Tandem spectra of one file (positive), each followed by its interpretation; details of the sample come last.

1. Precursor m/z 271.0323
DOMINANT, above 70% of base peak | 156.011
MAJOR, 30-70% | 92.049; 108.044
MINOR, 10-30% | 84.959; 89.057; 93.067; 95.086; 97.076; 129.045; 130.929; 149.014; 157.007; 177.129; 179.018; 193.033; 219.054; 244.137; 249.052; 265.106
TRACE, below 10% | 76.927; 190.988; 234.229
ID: [M+H]+ of C9H10N4O2S2: sulfamethizole, Cc1nnc(NS(=O)(=O)c2ccc(N)cc2)s1. Likely class: Benzene and substituted derivatives. Retention 2.6 min.
Ranked candidates for C9H10N4O2S2 [M+H]+: sulfamethizole, Cc1nnc(NS(=O)(=O)c2ccc(N)cc2)s1, p=100% | none of these, p=0%
Peak formulas, by exact mass: 92.049 C6H6N+ (*c1ccc(N)cc1) | 95.086 C7H11+ (loss of C2N4O2S2) | 97.076 C5H9N2+ (loss of C4H2N2O2S2) | 108.044 C6H6NO+ (loss of C3H5N3OS2) | 129.045 C8H5N2+ (loss of CH6N2O2S2) | 156.011 C6H6NO2S+ (*S(=O)(=O)c1ccc(N)cc1) | 157.007 C5H5N2O2S+ (loss of C4H6N2S)

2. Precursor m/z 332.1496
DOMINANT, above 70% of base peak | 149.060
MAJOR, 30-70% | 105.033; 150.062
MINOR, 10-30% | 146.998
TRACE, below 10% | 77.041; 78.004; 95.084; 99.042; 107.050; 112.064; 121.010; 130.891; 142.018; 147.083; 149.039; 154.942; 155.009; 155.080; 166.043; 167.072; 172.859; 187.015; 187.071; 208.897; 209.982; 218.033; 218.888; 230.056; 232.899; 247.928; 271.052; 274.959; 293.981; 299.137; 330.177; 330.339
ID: Ion formula C18H22NO5+; adduct and structure open. Retention 5.4 min.
Peak formulas, by exact mass: 105.033 C7H5O+ | 107.050 C7H7O+ | 149.060 C9H9O2+ (loss of C9H13NO3)

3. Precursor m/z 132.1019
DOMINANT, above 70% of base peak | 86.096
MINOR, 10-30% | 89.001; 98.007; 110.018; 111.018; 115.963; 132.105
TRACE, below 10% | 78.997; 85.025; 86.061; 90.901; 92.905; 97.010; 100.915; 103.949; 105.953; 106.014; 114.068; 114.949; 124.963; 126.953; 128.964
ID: Ion C6H14NO2+, likely [M+H]+ of C6H13NO2; structure open. Likely class: Carboxylic acids and derivatives. Retention 8.1 min.
Ranked candidates for C6H13NO2 [M+H]+: Leucine, CC(C)CC(N)C(=O)O, p=49% | Isoleucine, CCC(C)C(N)C(=O)O, p=6% | none of these, p=45%
Peak formulas, by exact mass: 86.061 C4H8NO+ (loss of C2H6O) | 86.096 C5H12N+ (loss of CH2O2)

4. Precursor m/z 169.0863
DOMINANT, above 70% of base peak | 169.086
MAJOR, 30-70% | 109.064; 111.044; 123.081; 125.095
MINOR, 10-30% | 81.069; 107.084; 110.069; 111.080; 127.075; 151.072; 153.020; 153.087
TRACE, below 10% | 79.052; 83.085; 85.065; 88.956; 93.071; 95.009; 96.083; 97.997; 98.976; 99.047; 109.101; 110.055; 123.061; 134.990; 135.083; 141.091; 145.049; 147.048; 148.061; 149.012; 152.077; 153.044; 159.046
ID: Ion formula C9H13O3+; adduct and structure open. Retention 2.8 min.
Peak formulas, by exact mass: 81.069 C6H9+ (loss of C3H4O3) | 83.085 C6H11+ (loss of C3H2O3) | 85.065 C5H9O+ (loss of C4H4O2) | 93.071 C7H9+ (loss of C2H4O3) | 109.064 C7H9O+ (loss of C2H4O2) | 111.044 C6H7O2+ (loss of C3H6O) | 111.080 C7H11O+ (loss of C2H2O2) | 123.081 C8H11O+ (loss of CH2O2) | 125.095 C8H13O+ (loss of CO2) | 127.075 C7H11O2+ (loss of C2H2O) | 141.091 C8H13O2+ (loss of CO) | 169.086 C9H13O3+ (precursor)

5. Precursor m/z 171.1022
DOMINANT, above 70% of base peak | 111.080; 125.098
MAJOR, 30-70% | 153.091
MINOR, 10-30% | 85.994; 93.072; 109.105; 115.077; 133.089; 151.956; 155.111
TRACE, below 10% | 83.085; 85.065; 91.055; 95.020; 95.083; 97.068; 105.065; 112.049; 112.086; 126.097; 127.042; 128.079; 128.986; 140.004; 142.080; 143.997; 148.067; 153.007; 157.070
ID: Ion C9H15O3+, likely [M+H]+ of C9H14O3; structure open. Retention 2.9 min.
Peak formulas, by exact mass: 83.085 C6H11+ (loss of C3H4O3) | 85.065 C5H9O+ (loss of C4H6O2) | 91.055 C7H7+ (loss of C2H8O3) | 111.080 C7H11O+ (loss of C2H4O2) | 115.077 C6H11O2+ (loss of C3H4O) | 153.091 C9H13O2+ (loss of H2O)

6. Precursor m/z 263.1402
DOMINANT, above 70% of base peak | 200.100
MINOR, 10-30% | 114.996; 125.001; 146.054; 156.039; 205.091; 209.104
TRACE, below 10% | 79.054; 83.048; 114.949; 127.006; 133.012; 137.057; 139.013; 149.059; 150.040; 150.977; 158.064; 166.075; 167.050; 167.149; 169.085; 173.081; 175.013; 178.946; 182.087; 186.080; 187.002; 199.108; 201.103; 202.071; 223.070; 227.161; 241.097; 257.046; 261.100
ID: Not annotated. Retention 3.2 min.

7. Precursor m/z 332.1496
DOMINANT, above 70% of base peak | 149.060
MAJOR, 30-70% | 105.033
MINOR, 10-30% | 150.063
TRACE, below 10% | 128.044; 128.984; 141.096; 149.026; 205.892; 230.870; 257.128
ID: [M+NH4]+ of C18H18O5: Diethylene glycol dibenzoate, O=C(OCCOCCOC(=O)c1ccccc1)c1ccccc1. Likely class: Benzene and substituted derivatives. Retention 3.8 min.
Ranked candidates for C18H18O5 [M+NH4]+: Diethylene glycol dibenzoate, O=C(OCCOCCOC(=O)c1ccccc1)c1ccccc1, p=93% | none of these, p=7%
Peak formulas, by exact mass: 105.033 C7H5O+ benzoyl | 149.060 C9H9O2+ (*CCOC(=O)c1ccccc1)

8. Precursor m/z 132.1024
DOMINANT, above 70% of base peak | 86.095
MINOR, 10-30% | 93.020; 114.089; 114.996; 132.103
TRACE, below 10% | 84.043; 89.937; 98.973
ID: Ion C6H14NO2+, likely [M+H]+ of C6H13NO2; structure open. Retention 2.4 min.
Ranked candidates for C6H13NO2 [M+H]+: Isoleucine, CCC(C)C(N)C(=O)O, p=13% | Leucine, CC(C)CC(N)C(=O)O, p=4% | none of these, p=83%
Peak formulas, by exact mass: 86.095 C5H12N+ (loss of CH2O2) | 132.103 C6H14NO2+ (precursor)

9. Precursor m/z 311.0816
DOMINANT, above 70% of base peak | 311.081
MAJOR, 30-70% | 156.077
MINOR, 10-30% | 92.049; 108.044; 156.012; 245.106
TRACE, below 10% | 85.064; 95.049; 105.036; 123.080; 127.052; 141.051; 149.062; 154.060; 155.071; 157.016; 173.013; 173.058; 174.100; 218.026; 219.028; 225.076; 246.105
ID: Tentative: Sulfadimethoxine (C12H14N4O4S, [M+H]+), COc1cc(NS(=O)(=O)c2ccc(N)cc2)nc(OC)n1, or a close isomer. Ambiguous: Sulfadoxine (COc1ncnc(NS(=O)(=O)c2ccc(N)cc2)c1OC) fits too. (Benzenoids / Benzene and substituted derivatives). Retention 3.2 min.
Peak formulas, by exact mass: 92.049 C6H6N+ | 108.044 C6H6NO+ | 155.071 C8H11O3+ (loss of C4H4N4OS) | 156.012 C6H6NO2S+ (loss of C6H9N3O2) | 156.077 C6H10N3O2+ (loss of C6H5NO2S) | 311.081 C12H15N4O4S+ (precursor)

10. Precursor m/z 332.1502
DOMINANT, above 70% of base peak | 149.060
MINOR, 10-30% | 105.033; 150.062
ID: [M+NH4]+ of C18H18O5: Diethylene glycol dibenzoate, O=C(OCCOCCOC(=O)c1ccccc1)c1ccccc1. Likely class: Benzene and substituted derivatives. Retention 1.6 min.
Ranked candidates for C18H18O5 [M+NH4]+: Diethylene glycol dibenzoate, O=C(OCCOCCOC(=O)c1ccccc1)c1ccccc1, p=97% | none of these, p=3%
Peak formulas, by exact mass: 105.033 C7H5O+ benzoyl | 149.060 C9H9O2+ (*CCOC(=O)c1ccccc1)

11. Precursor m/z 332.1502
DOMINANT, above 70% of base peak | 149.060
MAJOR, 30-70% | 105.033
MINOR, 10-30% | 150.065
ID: [M+NH4]+ of C18H18O5: Diethylene glycol dibenzoate, O=C(OCCOCCOC(=O)c1ccccc1)c1ccccc1. Likely class: Benzene and substituted derivatives. Retention 0.6 min.
Ranked candidates for C18H18O5 [M+NH4]+: Diethylene glycol dibenzoate, O=C(OCCOCCOC(=O)c1ccccc1)c1ccccc1, p=97% | none of these, p=3%
Peak formulas, by exact mass: 105.033 C7H5O+ benzoyl | 149.060 C9H9O2+ (*CCOC(=O)c1ccccc1)

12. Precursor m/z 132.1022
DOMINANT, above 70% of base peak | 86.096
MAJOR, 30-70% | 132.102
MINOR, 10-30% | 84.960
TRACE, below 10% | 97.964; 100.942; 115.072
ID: Ion C6H14NO2+, likely [M+H]+ of C6H13NO2; structure open. Likely class: Carboxylic acids and derivatives. Retention 1.8 min.
Ranked candidates for C6H13NO2 [M+H]+: Leucine, CC(C)CC(N)C(=O)O, p=26% | Isoleucine, CCC(C)C(N)C(=O)O, p=5% | (2-amino-3-methylbutan-2-yl) formate, CC(C)C(C)(N)OC=O, p=3% | none of these, p=66%
Peak formulas, by exact mass: 86.096 C5H12N+ (loss of CH2O2) | 132.102 C6H14NO2+ (precursor)

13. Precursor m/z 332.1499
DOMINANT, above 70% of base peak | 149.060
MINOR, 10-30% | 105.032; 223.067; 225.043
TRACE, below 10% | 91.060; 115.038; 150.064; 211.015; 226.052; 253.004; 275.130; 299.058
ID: Ion formula C18H22NO5+; adduct and structure open. Retention 4.9 min.
Peak formulas, by exact mass: 149.060 C9H9O2+ (loss of C9H13NO3)

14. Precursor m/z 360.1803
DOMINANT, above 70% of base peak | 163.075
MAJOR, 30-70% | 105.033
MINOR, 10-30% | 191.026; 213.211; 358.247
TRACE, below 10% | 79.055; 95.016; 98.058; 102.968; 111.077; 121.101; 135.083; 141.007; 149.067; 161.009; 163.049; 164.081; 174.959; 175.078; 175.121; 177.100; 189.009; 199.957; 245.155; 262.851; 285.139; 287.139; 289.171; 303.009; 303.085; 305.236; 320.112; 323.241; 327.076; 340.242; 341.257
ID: Ion formula C20H26NO5+; adduct and structure open. Retention 4.2 min.
Peak formulas, by exact mass: 79.055 C6H7+ | 105.033 C7H5O+ | 121.101 C9H13+ | 163.075 C10H11O2+ (loss of C10H15NO3) | 245.155 C16H21O2+ (loss of C4H5NO3)

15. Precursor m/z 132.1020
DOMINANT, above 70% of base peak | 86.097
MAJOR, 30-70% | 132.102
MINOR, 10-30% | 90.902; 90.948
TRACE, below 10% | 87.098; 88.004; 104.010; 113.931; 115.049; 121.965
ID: Ion C6H14NO2+, likely [M+H]+ of C6H13NO2; structure open. Likely class: Carboxylic acids and derivatives. Retention 5.7 min.
Ranked candidates for C6H13NO2 [M+H]+: Leucine, CC(C)CC(N)C(=O)O, p=26% | none of these, p=74%
Peak formulas, by exact mass: 86.097 C5H12N+ (loss of CH2O2) | 132.102 C6H14NO2+ (precursor)

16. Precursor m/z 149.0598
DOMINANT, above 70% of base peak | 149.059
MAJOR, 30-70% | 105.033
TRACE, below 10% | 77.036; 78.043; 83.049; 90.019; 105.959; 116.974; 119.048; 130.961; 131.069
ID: Ion C9H9O2+, likely [M+H]+ of C9H8O2; structure open. Retention 4.9 min.
Ranked candidates for C9H8O2 [M+H]+: Cinnamic acid, O=C(O)C=Cc1ccccc1, p=28% | Vinyl benzoate, C=COC(=O)c1ccccc1, p=8% | none of these, p=64%
Peak formulas, by exact mass: 83.049 C5H7O+ (loss of C4H2O) | 105.033 C7H5O+ (loss of C2H4O) | 119.048 C8H7O+ (loss of CH2O) | 149.059 C9H9O2+ (precursor)

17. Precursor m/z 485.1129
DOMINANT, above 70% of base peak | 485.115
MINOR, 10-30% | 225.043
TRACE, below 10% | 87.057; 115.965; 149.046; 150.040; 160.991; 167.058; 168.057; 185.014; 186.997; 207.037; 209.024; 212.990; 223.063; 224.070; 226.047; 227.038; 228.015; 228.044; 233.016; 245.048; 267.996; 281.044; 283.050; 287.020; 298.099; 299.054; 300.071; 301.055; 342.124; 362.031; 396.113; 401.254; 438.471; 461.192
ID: Ion formula C23H21F3N2NaO3S+; adduct and structure open. This ion alone may not settle the call. Retention 6.6 min.
Peak formulas, by exact mass: 149.046 C8H7NO2+• | 150.040 C5H9FNOS+ | 485.115 C23H21F3N2NaO3S+ (precursor)

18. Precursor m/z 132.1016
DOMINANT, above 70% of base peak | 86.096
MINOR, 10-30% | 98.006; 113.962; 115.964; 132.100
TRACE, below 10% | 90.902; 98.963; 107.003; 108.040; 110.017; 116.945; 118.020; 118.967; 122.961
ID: Ion C6H14NO2+, likely [M+H]+ of C6H13NO2; structure open. Likely class: Carboxylic acids and derivatives. Retention 8.1 min.
Ranked candidates for C6H13NO2 [M+H]+: Leucine, CC(C)CC(N)C(=O)O, p=50% | Isoleucine, CCC(C)C(N)C(=O)O, p=7% | none of these, p=43%
Peak formulas, by exact mass: 86.096 C5H12N+ (loss of CH2O2)

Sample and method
Instrument: maXis
Run type: blank
Study: CMI - UVA Fecal Metabolomics 10.11.2018
Keywords: CMI, GNPS, Fecal, Metabolomics
